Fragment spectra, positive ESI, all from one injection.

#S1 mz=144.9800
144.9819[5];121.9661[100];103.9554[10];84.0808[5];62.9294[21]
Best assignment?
Unknown. RT 3.2 min.

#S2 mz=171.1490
171.1491[100] "C9H19N2O+ precursor";152.0700[5];147.9692[23];134.0596[4];129.9583[12];
128.9505[4];124.9533[3];117.9583[4];116.9716[9];106.9424[6];
99.9479[6];90.9476[16];89.0709[96] "C3H9N2O+ loss of C6H10";88.9323[5];83.0857[17] "C6H11+ loss of C3H8N2O";
72.9373[32];72.0446[82] "C3H6NO+ loss of C6H13N";55.0546[5] "C4H7+"
Identity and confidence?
C9H19N2O+; most likely C9H18N2O as [M+H]+. No structure assigned. RT 3.3 min.
Chance of each structure for C9H18N2O [M+H]+: 3-Cyclohexyl-1,1-dimethylurea, CN(C)C(=O)NC1CCCCC1: 31%; none of these: 69%

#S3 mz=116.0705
116.0705[22] "C5H10NO2+ precursor";74.0966[8];70.0654[100] "C4H8N+ loss of CH2O2"
Annotation?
C5H10NO2+; most likely C5H9NO2 as [M+H]+. No structure assigned. Likely class: Carboxylic acids and derivatives. RT 3.3 min.
Chance of each structure for C5H9NO2 [M+H]+: Proline, O=C(O)C1CCCN1: 42%; 2-amino-3-methylbut-3-enoic acid, C=C(C)C(N)C(=O)O: 4%; Allylglycine, C=CCC(N)C(=O)O: 3%; none of these: 51%

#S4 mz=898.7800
601.6088[10];601.5229[49];599.5004[33] "C39H67O4+";263.2364[11] "C18H31O+";133.1006[11] "C10H13+";
123.1172[18] "C9H15+";121.1011[29] "C9H13+";119.0851[10] "C9H11+";109.1010[29] "C8H13+";97.1011[19] "C7H13+";
95.0855[78] "C7H11+";93.0697[26] "C7H9+";83.0856[33] "C6H11+";81.0700[100] "C6H9+";79.0543[10] "C6H7+";
69.0700[34] "C5H9+";67.0545[49] "C5H7+";55.0547[12] "C4H7+"
Identity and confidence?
[M+NH4]+ of TG 54:5, C57H100O6 (rule-based lipid annotation). RT 3.6 min.

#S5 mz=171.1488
171.1490[83] "C9H19N2O+ precursor";152.0703[7];148.9764[5];147.9687[14];139.9876[3];
129.9586[7];116.9720[4];99.9477[6];90.9476[13];89.0709[100] "C3H9N2O+ loss of C6H10";
88.9322[6];83.0855[14] "C6H11+ loss of C3H8N2O";72.9373[31];72.0446[71] "C3H6NO+ loss of C6H13N"
Best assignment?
C9H19N2O+; most likely C9H18N2O as [M+H]+. No structure assigned. RT 3.8 min.
Chance of each structure for C9H18N2O [M+H]+: 3-Cyclohexyl-1,1-dimethylurea, CN(C)C(=O)NC1CCCCC1: 31%; none of these: 69%

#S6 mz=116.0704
116.0705[23] "C5H10NO2+ precursor";74.0966[7];70.0654[100] "C4H8N+ loss of CH2O2"
Identity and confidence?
C5H10NO2+; most likely C5H9NO2 as [M+H]+. No structure assigned. Likely class: Carboxylic acids and derivatives. RT 3.9 min.
Chance of each structure for C5H9NO2 [M+H]+: Proline, O=C(O)C1CCCN1: 41%; 2-amino-3-methylbut-3-enoic acid, C=C(C)C(N)C(=O)O: 4%; Allylglycine, C=CCC(N)C(=O)O: 3%; none of these: 52%

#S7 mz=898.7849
601.5183[56] "C39H69O4+";599.5036[36] "C39H67O4+";263.2375[13] "C18H31O+";135.1167[20] "C10H15+";133.1013[14] "C10H13+";
123.1168[25] "C9H15+";121.1010[32] "C9H13+";109.1011[40] "C8H13+";107.0856[18] "C8H11+";97.1012[25] "C7H13+";
95.0854[97] "C7H11+";93.0698[34] "C7H9+";83.0856[32] "C6H11+";81.0700[100] "C6H9+";79.0544[23] "C6H7+";
69.0702[41] "C5H9+";67.0546[70] "C5H7+";55.0547[19] "C4H7+"
Identity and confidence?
[M+NH4]+ of TG 54:5, C57H100O6 (rule-based lipid annotation). Sum composition; the individual chains are not resolved. RT 4.1 min.

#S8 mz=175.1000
175.0985[100] "C9H11N4+ precursor";158.0717[29] "C9H8N3+ loss of NH3";148.0873[26] "C8H10N3+ loss of HCN";134.0713[24] "C7H8N3+ loss of C2H3N";132.0809[9];
126.0312[6];93.0453[6] "C5H5N2+ loss of C4H6N2";59.8904[5]
Annotation?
The ion is C9H11N4+. RT 4.8 min.

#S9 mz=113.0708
113.0710[100] "C5H9N2O+ precursor";96.0809[4];96.0445[3] "C5H6NO+ loss of NH3";95.0602[12] "C5H7N2+ loss of H2O";86.0599[4] "C4H8NO+ loss of HCN";
85.0765[3] "C4H9N2+ loss of CO";84.0807[5];84.0556[2];72.0810[10];72.0446[4] "C3H6NO+ loss of C2H3N";
71.0685[4];71.0606[3] "C3H7N2+ loss of C2H2O";70.0656[24] "C4H8N+ loss of HNCO";69.0700[2];69.0450[28] "C3H5N2+ loss of C2H4O";
68.0497[3] "C4H6N+ loss of CH3NO";59.0608[45] "C2H7N2+ loss of C3H2O";55.0182[5] "C3H3O+ loss of C2H6N2"
Annotation?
C5H9N2O+; most likely C5H8N2O as [M+H]+. No structure assigned. RT 5.7 min.

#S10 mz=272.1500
272.1502[100] "C14H18N5O+ precursor";231.1227[14];230.1407[57] "C12H16N5+ loss of C2H2O";213.1131[9] "C12H13N4+ loss of C2H5NO";207.8746[7];
172.0862[7] "C10H10N3+";161.8388[6];148.0875[12] "C8H10N3+";138.0160[8];124.0863[8] "C6H10N3+";
90.9766[13];56.0011[6]
Identity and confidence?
The ion is C14H18N5O+. Another ion of the same compound would help confirm this. RT 5.8 min.

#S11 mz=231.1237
231.1239[100] "C12H15N4O+ precursor";203.1286[5] "C11H15N4+ loss of CO";190.1342[10];190.1111[6];190.0952[34];
189.1387[5];189.1138[50] "C10H13N4+ loss of C2H2O";188.1175[11] "C11H14N3+ loss of HNCO";173.1075[10] "C11H13N2+ loss of CH2N2O";173.0829[9] "C9H9N4+ loss of C3H6O";
172.0871[12] "C10H10N3+ loss of C2H5NO";162.1024[6] "C9H12N3+ loss of C3H3NO";149.0822[35] "C7H9N4+ loss of C5H6O";149.0708[37] "C8H9N2O+ loss of C4H6N2";148.0868[44] "C8H10N3+ loss of C4H5NO";
147.0917[5] "C9H11N2+ loss of C3H4N2O";124.0871[13] "C6H10N3+";107.0599[11] "C6H7N2+"
Identity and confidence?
The ion is C12H15N4O+. RT 5.8 min.

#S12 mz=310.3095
310.3092[100] "C20H40NO+ precursor";268.2993[32] "C18H38N+ loss of C2H2O";252.2335[5];251.0906[24];233.7519[5];
184.8888[22];111.1168[11] "C8H15+";97.1013[11] "C7H13+";87.8669[4];85.1013[7] "C6H13+";
83.0857[21] "C6H11+";71.0857[9] "C5H11+";69.0702[21] "C5H9+";60.0448[12] "C2H6NO+";57.0704[10] "C4H9+";
55.0548[8] "C4H7+"
What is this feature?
The ion is C20H40NO+. RT 5.8 min.
Chance of each structure for C20H39NO [M+H]+: N-[(Z)-octadec-9-enyl]acetamide, CCCCCCCCC=CCCCCCCCCNC(C)=O: 30%; none of these: 70%

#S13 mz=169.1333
169.1333[100] "C9H17N2O+ precursor";146.9613[35];128.9508[41];128.1435[20];128.1069[22] "C7H14NO+ loss of C2H3N";
127.1229[70] "C7H15N2+ loss of C2H2O";127.0864[28] "C6H11N2O+ loss of C3H6";126.1025[41];126.0772[16];110.0965[29] "C7H12N+ loss of C2H5NO";
110.0601[19] "C6H8NO+ loss of C3H9N";109.0761[42] "C6H9N2+ loss of C3H8O";86.0601[26] "C4H8NO+ loss of C5H9N";84.0557[30];83.0606[17] "C4H7N2+ loss of C5H10O";
70.0656[16] "C4H8N+ loss of C5H9NO";69.0702[38] "C5H9+";59.0608[39] "C2H7N2+"
Annotation?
The ion is C9H17N2O+. RT 5.8 min.

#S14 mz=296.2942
296.2941[100] "C19H38NO+ precursor";255.2874[3];254.2841[53] "C17H36N+ loss of C2H2O";254.1385[3];231.8987[3];
218.8678[8];139.1478[3] "C10H19+";125.1323[7] "C9H17+";111.1169[16] "C8H15+";97.1012[27] "C7H13+";
90.9767[7];85.1010[11] "C6H13+";83.0856[42] "C6H11+";71.0858[20] "C5H11+";69.0702[31] "C5H9+";
60.0449[24] "C2H6NO+";57.0704[20] "C4H9+";55.0547[13] "C4H7+"
Identity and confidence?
The ion is C19H38NO+. RT 5.9 min.

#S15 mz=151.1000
151.0978[68] "C7H11N4+ precursor";135.0664[11] "C6H7N4+ loss of CH4";135.0552[8];134.0712[100] "C7H8N3+ loss of NH3";133.0760[16];
124.0870[14] "C6H10N3+ loss of HCN";123.0917[13];111.0666[21] "C4H7N4+ loss of C3H4";111.0554[10];110.0841[16];
110.0714[47] "C5H8N3+ loss of C2H3N";110.0600[13];109.0761[46] "C6H9N2+ loss of CH2N2";93.0448[53] "C5H5N2+ loss of C2H6N2";87.0042[6];
83.0605[24] "C4H7N2+ loss of C3H4N2";69.0450[27] "C3H5N2+ loss of C4H6N2";68.0498[6] "C4H6N+ loss of C3H5N3"
Identity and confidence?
The ion is C7H11N4+. RT 5.9 min.

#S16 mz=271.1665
271.1669[100] "C14H19N6+ precursor";254.1408[5] "C14H16N5+ loss of NH3";230.1399[27] "C12H16N5+ loss of C2H3N";214.1778[4];213.1137[5] "C12H13N4+ loss of C2H6N2";
189.1131[18] "C10H13N4+ loss of C4H6N2";172.0872[6] "C10H10N3+ loss of C4H9N3";158.1895[4];148.0874[31] "C8H10N3+";124.0870[40] "C6H10N3+"
Identity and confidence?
Best ion formula, uncertain: C14H19N6+. RT 5.9 min.

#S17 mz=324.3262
324.3261[100] "C21H42NO+ precursor";282.3165[38] "C19H40N+ loss of C2H2O";259.8953[10];184.8891[7];120.9741[5];
111.1172[13] "C8H15+";97.1013[31] "C7H13+";85.1014[13] "C6H13+";83.0859[33] "C6H11+";79.0387[5];
71.0860[6] "C5H11+";69.0703[25] "C5H9+";60.0450[30] "C2H6NO+";57.0705[28] "C4H9+";55.0547[9] "C4H7+"
Which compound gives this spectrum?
The ion is C21H42NO+. RT 5.9 min.

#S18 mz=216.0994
216.1001[20] "C11H15NNaO2+ precursor";198.1120[5];157.0260[100] "C8H6NaO2+ loss of C3H9N"
What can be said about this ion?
The ion is C11H15NNaO2+. Another ion of the same compound would help confirm this. RT 9.8 min.

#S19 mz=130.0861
130.0862[43] "C6H12NO2+ precursor";125.9614[4];113.9635[13];97.0079[9];89.9402[4];
88.9524[23];88.0756[4];87.0041[42];86.0058[14];84.0808[100] "C5H10N+ loss of CH2O2";
84.0445[51] "C4H6NO+ loss of C2H6O";74.0968[8] "C4H12N+ loss of C2O2";72.9375[4];71.9522[7];71.9297[4];
70.9421[4];70.0656[7] "C4H8N+ loss of C2H4O2";57.0703[6] "C4H9+ loss of C2H3NO2"
What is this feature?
C6H12NO2+; most likely C6H11NO2 as [M+H]+. No structure assigned. RT 10.1 min.
Chance of each structure for C6H11NO2 [M+H]+: Pipecolic acid, O=C(O)C1CCCCN1: 33%; N-Methyl-L-proline, CN1CCCC1C(=O)O: 4%; 4-Methyl-2-pyroolidine carboxylic acid, CC1CNC(C(=O)O)C1: 4%; none of these: 59%

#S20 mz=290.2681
290.2684[100] "C16H36NO3+ precursor";272.2595[3] "C16H34NO2+ loss of H2O";267.0580[3];243.2505[4];242.2477[54] "C15H32NO+ loss of CH4O2";
122.0811[10] "C4H12NO3+";118.0863[6] "C5H12NO2+";88.0757[14] "C4H10NO+";86.0602[2];74.0603[9] "C3H8NO+";
71.0857[4] "C5H11+";58.0656[8] "C3H8N+";57.0703[5] "C4H9+";56.0500[5] "C3H6N+"
Annotation?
The ion is C16H36NO3+. Likely class: Organonitrogen compounds. RT 10.3 min.

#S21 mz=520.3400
520.3397[10] "C26H51NO7P+ precursor";184.0733[100] "C5H15NO4P+";104.1069[72] "C5H14NO+";86.0964[19] "C5H12N+"
What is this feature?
LPC 18:2, C26H50NO7P, [M+H]+; lysophosphatidylcholine by its class-specific fragments. RT 10.5 min.

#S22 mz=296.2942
296.2944[100] "C19H38NO+ precursor";275.9016[7];259.1369[7];255.2851[7];254.2839[64] "C17H36N+ loss of C2H2O";
201.0874[6];111.1167[13] "C8H15+";97.1012[40] "C7H13+";85.1011[7] "C6H13+";83.0856[35] "C6H11+";
81.0698[6] "C6H9+";71.0859[13] "C5H11+";69.0701[61] "C5H9+";60.0448[14] "C2H6NO+";57.0703[36] "C4H9+";
55.0546[26] "C4H7+"
Annotation?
The ion is C19H38NO+. RT 10.5 min.

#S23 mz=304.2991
304.2992[100] "C21H38N+ precursor";258.8840[3];249.9843[2];212.2367[23] "C14H30N+ loss of C7H8";92.0576[2];
91.0542[49] "C7H7+";90.9763[2];80.0494[9] "C5H6N+";58.0656[15] "C3H8N+"
What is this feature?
The ion is C21H38N+. Likely class: Benzene and substituted derivatives. RT 10.5 min.

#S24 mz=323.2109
323.2122[38] "C21H27N2O+ precursor";276.8526[6];253.9759[4];244.8762[5];198.1270[38] "C14H16N+";
181.1008[7] "C14H13+";138.8226[4];91.0541[100] "C7H7+";84.9487[4];83.0777[4];
60.9043[4];51.0434[4]
Annotation?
C21H27N2O+; most likely C21H26N2O as [M+H]+. No structure assigned. Likely class: Benzene and substituted derivatives. RT 10.5 min.
Chance of each structure for C21H26N2O [M+H]+: 3-Cyclohexyl-1,1-dibenzylurea, O=C(NC1CCCCC1)N(Cc1ccccc1)Cc1ccccc1: 23%; none of these: 77%

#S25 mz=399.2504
399.2492[4] "C18H40O7P+ precursor";299.1612[23] "C12H28O6P+";199.0728[90] "C6H16O5P+";143.0102[16] "C2H8O5P+";101.0961[52] "C6H13O+";
98.9840[24] "H4O4P+";83.0856[35] "C6H11+";59.0495[11] "C3H7O+";57.0703[100] "C4H9+";55.0547[39] "C4H7+"
What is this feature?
The ion is C18H40O7P+. Likely class: Organic phosphoric acids and derivatives. RT 10.6 min.

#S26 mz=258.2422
258.2422[24] "C15H32NO2+ precursor";240.2318[36] "C15H30NO+ loss of H2O";230.2478[100] "C14H32NO+ loss of CO";215.1103[6];212.2371[5] "C14H30N+ loss of CH2O2";
200.0380[5];72.0447[6] "C3H6NO+";71.0855[6] "C5H11+";62.0603[22] "C2H8NO+";58.0654[40] "C3H8N+";
57.0702[18] "C4H9+"
Which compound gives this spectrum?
C15H32NO2+; most likely C15H31NO2 as [M+H]+. No structure assigned. Likely class: Carboxylic acids and derivatives. RT 10.6 min.
Chance of each structure for C15H31NO2 [M+H]+: CCCCCCCCCCCCN(C=O)CCO (in silico): 20%; none of these: 80%

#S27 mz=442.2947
315.1570[7];285.1479[37] "C18H21O3+";229.0853[12] "C14H13O3+";191.1066[17] "C12H15O2+";175.8717[7];
163.1118[34] "C11H15O+";107.0491[100] "C7H7O+";100.0119[7];94.9563[6];91.9130[9];
83.0572[8]
Which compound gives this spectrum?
C27H40NO4+; most likely C27H36O4 as [M+NH4]+. No structure assigned. Likely class: Benzene and substituted derivatives. RT 10.7 min.

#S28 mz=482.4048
359.3730[8];214.2320[7];136.8693[7];133.0855[39];89.0597[100];
85.1011[8] "C6H13+";71.0857[11] "C5H11+";57.0703[28] "C4H9+"
Annotation?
C25H56NO7+; most likely C25H52O7 as [M+NH4]+. No structure assigned. Likely class: Organooxygen compounds. RT 10.7 min.
Chance of each structure for C25H52O7 [M+NH4]+: CCCCCCCCCCCCCOCCOCCOCCOCCOCCOCCO: 30%; CC(C)CCCCCCCCCCOCCOCCOCCOCCOCCOCCO: 11%; none of these: 59%

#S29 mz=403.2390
347.1768[62] "C20H28O3P+ loss of C4H8";336.0780[4];291.1140[61] "C16H20O3P+";235.0515[100] "C12H12O3P+";95.0490[7];
57.0703[33] "C4H9+"
What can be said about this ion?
C24H36O3P+; most likely C24H35O3P as [M+H]+. No structure assigned. Likely class: Benzene and substituted derivatives. RT 11.0 min.
Chance of each structure for C24H35O3P [M+H]+: CC(C)(C)c1ccc(OP(O)Oc2ccc(C(C)(C)C)cc2C(C)(C)C)cc1: 12%; CC(C)(C)c1ccc(OP(O)Oc2ccccc2C(C)(C)C)c(C(C)(C)C)c1: 9%; CCCCOP(Oc1ccc(C(C)(C)C)cc1)Oc1ccc(C(C)(C)C)cc1 (in silico): 4%; none of these: 75%

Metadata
Mass spectrometer: Q Exactive
Run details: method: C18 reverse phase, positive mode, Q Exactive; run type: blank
Project: ONR Primary - Stool
Tags: sleep, GNPS, ONR, Stool, Metabolomics
